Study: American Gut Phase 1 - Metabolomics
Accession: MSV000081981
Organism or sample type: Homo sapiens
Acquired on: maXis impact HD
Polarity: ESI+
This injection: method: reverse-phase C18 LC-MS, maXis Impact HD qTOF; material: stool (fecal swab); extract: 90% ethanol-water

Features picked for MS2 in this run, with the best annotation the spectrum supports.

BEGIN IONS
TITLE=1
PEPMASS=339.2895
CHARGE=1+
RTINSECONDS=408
79.0534 13 C6H7+
81.0317 14
81.0705 54 C6H9+
83.0850 15 C6H11+
93.0716 9
95.0844 31
97.0643 9 C6H9O+
105.0699 13 C8H9+
107.0852 8 C8H11+
109.1000 15
121.0764 8
121.1019 35 C9H13+
123.1156 25
133.1026 30
135.1192 14
137.1281 12
145.0961 9
147.1187 10
149.1269 8
151.1124 8 C10H15O+
163.1572 8
165.1673 15
177.1639 25 C13H21+
191.1781 11
193.1584 10 C13H21O+
233.2275 8 C17H29+
239.2014 7 C15H27O2+
245.2313 9
263.2335 30
273.2589 8 C20H33+ (CH6O3 lost)
285.2561 45
303.2693 37 C21H35O+ (2 H2O lost)
304.2709 13
321.2798 100 C21H37O2+ (H2O lost)
322.2816 26
339.2896 28 C21H39O3+ precursor
END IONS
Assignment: The ion is C21H39O3+. Estimated probability 0.99.

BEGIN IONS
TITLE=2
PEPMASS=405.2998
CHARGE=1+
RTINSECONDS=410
123.0803 4
151.0752 100 C9H11O2+
152.0805 8
177.0901 2
191.1066 11 C12H15O2+
192.1071 2
205.1237 4 C13H17O2+
387.2874 13 C25H39O3+ (H2O lost)
388.2902 3
405.2990 2 C25H41O4+ precursor
END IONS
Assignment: The ion is C25H41O4+. Estimated probability 1.00.

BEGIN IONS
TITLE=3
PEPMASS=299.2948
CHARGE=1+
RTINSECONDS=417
79.0554 10
81.0703 44 C6H9+
83.0858 33 C6H11+
84.0878 4
93.0715 3
95.0490 4
95.0854 100 C7H11+
96.0922 7
97.1016 45 C7H13+
98.0952 4
109.1012 89 C8H13+
111.1168 18 C8H15+
113.1321 6 C8H17+
123.1171 30 C9H15+
124.1173 6
128.1517 4
133.0743 4
137.1333 25 C10H17+
138.1391 5
139.1456 6
149.1261 4
151.1503 9
153.1697 4
157.8755 9
167.1770 6
169.1744 4
189.1609 4
193.1941 5
201.1595 4
207.2225 4
252.2008 3
263.2750 15 C19H35+ (2 H2O lost)
264.2749 4
281.2844 28 C19H37O+ (H2O lost)
282.2871 13
299.2920 16 C19H39O2+ precursor
END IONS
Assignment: The ion is C19H39O2+. Estimated probability 1.00.

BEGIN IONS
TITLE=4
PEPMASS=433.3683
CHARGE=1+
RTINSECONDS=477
123.0824 3
150.0689 4
151.0754 100 C9H11O2+
152.0789 12
177.0923 3
191.1073 18 C12H15O2+
192.1093 4
205.1222 5 C13H17O2+
414.3487 9
415.3572 9 C28H47O2+ (H2O lost)
433.3641 13 C28H49O3+ precursor
END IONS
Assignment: Ion C28H49O3+, likely [M+H]+ of C28H48O3; structure open. Class: Prenol lipids. Estimated probability 0.95.
Ranked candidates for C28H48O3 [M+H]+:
13'-Hydroxy-gamma-tocopherol, Cc1c(O)cc2c(c1C)OC(C)(CCCC(C)CCCC(C)CCCC(C)CO)CC2 (0.30)
Cc1cc(O)c(C)c2c1OC(C)(CCCC(C)CCCC(C)CCCC(C)CO)CC2 (in silico) (0.04)
other (0.66)

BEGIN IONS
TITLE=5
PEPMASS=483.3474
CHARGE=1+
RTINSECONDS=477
88.0457 5
93.0717 12
95.0832 6
107.0860 17 C8H11+
120.0867 6
121.0970 5
122.0359 6
123.1161 5 C9H15+
132.0572 8
134.1038 6
135.1176 28 C10H15+
137.0597 100 C8H9O2+
137.1339 5
138.0630 8
151.1504 6
153.0519 5
156.1535 5
165.0957 7
189.0480 6
225.1693 5
225.1888 6
234.1584 8
239.1477 6
274.2152 7
295.1760 5
314.1977 6
319.2530 5
329.2124 6 C21H29O3+
339.2360 6
346.3118 5
466.3425 5
480.4162 10
481.2813 6
481.3474 7
481.4171 5
483.3544 31
END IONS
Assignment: The ion is C31H47O4+. Estimated probability 0.95.
